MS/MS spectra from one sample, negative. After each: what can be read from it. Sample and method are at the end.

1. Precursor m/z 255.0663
strong (>30%): 255.0664 [C15H11O4- precursor]
medium (5-30%): 59.0139 63.0241 [C5H3-] 65.0033 [C4HO-] 83.0140 [C4H3O2-] 107.0139 145.0660 151.0037 169.0655 [C12H9O-] 171.0453 [C11H7O2-] 213.0559 [C13H9O3-]
weak (<5%): 68.9983 [C3HO2-] 71.0140 107.1341 108.0217 [C6H4O2-•] 123.0091 125.0249 [C6H5O3-] 133.0289 [C8H5O2-] 136.0160 139.1140 141.0705 [C11H9-] 152.9170 153.1286 164.0121 172.0526 181.8541 183.0816 [C13H11O-] 183.1388 185.0606 [C12H9O2-] 187.0768 193.1593 194.9280 211.0771 [C14H11O2-] 227.0711 [C14H11O3-] 237.1492
Call: Neutral formula C15H12O4 ([M-H]-); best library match Pinocembrin, SMILES c1c(O)cc(O)c2c1OC(c1ccccc1)CC2=O. CE 27.5.

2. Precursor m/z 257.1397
strong (>30%): 59.0139 [C2H3O2-]
Call: Ion formula probably C13H21O5-. CE 27.5.

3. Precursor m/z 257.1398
strong (>30%): 257.1400 [C13H21O5- precursor]
medium (5-30%): 59.0139 [C2H3O2-] 97.0659 [C6H9O-] 99.0089 [C4H3O3-] 111.0453 [C6H7O2-] 139.1130 [C9H15O-] 195.1393 [C12H19O2-] 213.1503 [C12H21O3-] 239.1290 [C13H19O4-]
weak (<5%): 57.0346 58.0061 71.0138 73.0294 85.0661 [C5H9O-] 101.0607 [C5H9O2-] 117.0199 137.0973 [C9H13O-] 153.0919 [C9H13O2-] 165.1295 [C11H17O-] 177.1290 [C12H17O-]
Call: Ion C13H21O5-, likely [M-H]- of C13H22O5; structure open. CE 27.5.

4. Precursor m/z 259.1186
strong (>30%): 59.0139 [C2H3O2-] 199.0978 [C10H15O4-]
medium (5-30%): 153.0926 [C9H13O2-] 259.1189 [C12H19O6- precursor]
weak (<5%): 73.0296 [C3H5O2-] 123.0815 155.1076 [C9H15O2-]
Call: Ion formula C12H19O6-; adduct and structure open. CE 27.5.

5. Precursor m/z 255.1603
strong (>30%): 57.0345 [C3H5O-] 185.1183 [C10H17O3-] 255.1604 [C14H23O4- precursor]
medium (5-30%): 71.0502 [C4H7O-] 83.0502 [C5H7O-] 97.0659 [C6H9O-] 101.0606 [C5H9O2-] 125.0971 [C8H13O-] 141.1286 [C9H17O-] 211.1343 [C12H19O3-]
weak (<5%): 59.0139 [C2H3O2-] 123.0817 [C8H11O-]
Call: Ion formula C14H23O4-; adduct and structure open. CE 27.5.

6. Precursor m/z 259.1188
strong (>30%): 59.0139 [C2H3O2-]
medium (5-30%): 73.0296 [C3H5O2-] 125.0607 [C7H9O2-] 185.0820 [C9H13O4-] 259.1192 [C12H19O6- precursor]
weak (<5%): 197.1185 199.0983
Call: Ion formula C12H19O6-; adduct and structure open. CE 27.5.

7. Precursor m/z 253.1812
strong (>30%): 57.0345 [C3H5O-] 59.0138 [C2H3O2-] 69.0346 [C4H5O-] 71.0502 [C4H7O-] 83.0503 [C5H7O-] 99.0815 [C6H11O-] 169.1234 [C10H17O2-]
medium (5-30%): 81.0710 [C6H9-] 85.0660 [C5H9O-] 97.0657 [C6H9O-] 98.0374 109.0660 [C7H9O-] 141.0921 [C8H13O2-] 151.1133 [C10H15O-] 165.1280 [C11H17O-] 235.1699 [C15H23O2-] 253.1803 [C15H25O3- precursor]
weak (<5%): 125.0972 [C8H13O-] 127.0762 179.1069 193.0711
Call: Ion formula C15H25O3-; adduct and structure open. Likely class: Prenol lipids. CE 27.5.

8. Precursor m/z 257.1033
strong (>30%): 59.0139 [C2H3O2-] 69.0347 [C4H5O-] 71.0139 [C3H3O2-] 87.0088 [C3H3O3-] 95.0504 [C6H7O-] 97.0293 [C5H5O2-] 107.0502 [C7H7O-] 113.0610 [C6H9O2-] 257.1034 [C12H17O6- precursor]
medium (5-30%): 55.0190 [C3H3O-] 57.0345 [C3H5O-] 71.0502 [C4H7O-] 72.9932 [C2HO3-] 73.0296 [C3H5O2-] 79.0555 [C6H7-] 83.0503 [C5H7O-] 84.0217 85.0297 [C4H5O2-] 85.0662 [C5H9O-] 97.0659 [C6H9O-] 99.0454 [C5H7O2-] 109.0661 [C7H9O-] 111.0818 [C7H11O-] 121.0660 [C8H9O-] 125.0605 [C7H9O2-] 137.0610 [C8H9O2-] 139.0767 [C8H11O2-] 151.0766 [C9H11O2-] 165.0919 [C10H13O2-] 169.0873 [C9H13O3-] 173.0783 195.1022 [C11H15O3-] 209.0816 [C11H13O4-] 227.0927 [C11H15O5-] 239.0911
weak (<5%): 69.0051
Call: Ion C12H17O6-, likely [M-H]- of C12H18O6; structure open. CE 27.5.

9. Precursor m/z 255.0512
strong (>30%): 72.9931 [C2HO3-] 165.0558 [C9H9O3-] 255.0512 [C11H11O7- precursor]
medium (5-30%): 58.0060 59.0139 [C2H3O2- acetate or sugar cross-ring ion] 93.0346 [C6H5O- from *c1ccc(O)cc1] 107.0503 [C7H7O- from *Cc1ccc(O)cc1] 123.0449 [C7H7O2-] 133.0297 [C8H5O2-] 147.0456 [C9H7O2-] 149.0611 [C9H9O2-] 152.9176 179.0351 [C9H7O4- from *C(O)(Cc1ccc(O)cc1)C(=O)O] 193.0508 [C10H9O4-] 194.9280
weak (<5%): 135.0453 [C8H7O2-]
Call: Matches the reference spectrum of Piscidic Acid. Formula C11H12O7, ion [M-H]-, structure c1cc(O)ccc1CC(O)(C(=O)O)C(O)C(=O)O. CE 27.5.

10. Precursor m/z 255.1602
strong (>30%): 57.0345 [C3H5O-] 97.0659 [C6H9O-] 185.1185 [C10H17O3-] 255.1607 [C14H23O4- precursor]
medium (5-30%): 59.0139 [C2H3O2-] 87.0452 [C4H7O2-] 141.1288 [C9H17O-] 167.1078 [C10H15O2-] 179.1082 [C11H15O2-] 197.1185 [C11H17O3-] 237.1497 [C14H21O3-]
weak (<5%): 85.0662 [C5H9O-] 139.1132 [C9H15O-] 211.1708 [C13H23O2-]
Call: Ion formula C14H23O4-; adduct and structure open. Likely class: Fatty Acyls. CE 27.5.

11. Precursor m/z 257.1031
strong (>30%): 59.0139 [C2H3O2-] 215.0927 [C10H15O5-]
medium (5-30%): 125.0973 [C8H13O-] 153.0923 [C9H13O2-] 169.0872 [C9H13O3-] 171.1030 [C9H15O3-] 197.0823 [C10H13O4-] 257.1037 [C12H17O6- precursor]
weak (<5%): 123.0815 135.0820
Call: Ion formula C12H17O6-; adduct and structure open. CE 27.5.

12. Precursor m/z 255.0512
strong (>30%): 72.9931 [C2HO3-] 165.0558 [C9H9O3-] 179.0352 [C9H7O4- from *C(O)(Cc1ccc(O)cc1)C(=O)O] 255.0513 [C11H11O7- precursor]
medium (5-30%): 58.0061 59.0140 [C2H3O2- acetate or sugar cross-ring ion] 61.9884 75.0088 [C2H3O3-] 93.0345 [C6H5O- from *c1ccc(O)cc1] 107.0503 [C7H7O- from *Cc1ccc(O)cc1] 119.0503 [C8H7O-] 133.0298 [C8H5O2-] 135.0453 [C8H7O2-] 147.0454 [C9H7O2-] 149.0610 [C9H9O2-] 193.0511 [C10H9O4-]
weak (<5%): 99.0089 [C4H3O3-]
Call: Putatively Piscidic Acid (C11H12O7, [M-H]-): O=C(O)C(O)C(O)(Cc1ccc(O)cc1)C(=O)O. CE 27.5.

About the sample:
Species named by the depositors: Illicium henryi
MS platform: Q Exactive
Dataset: Reference metabolome of Illicium henryi, several tissues, redundant spectra removed
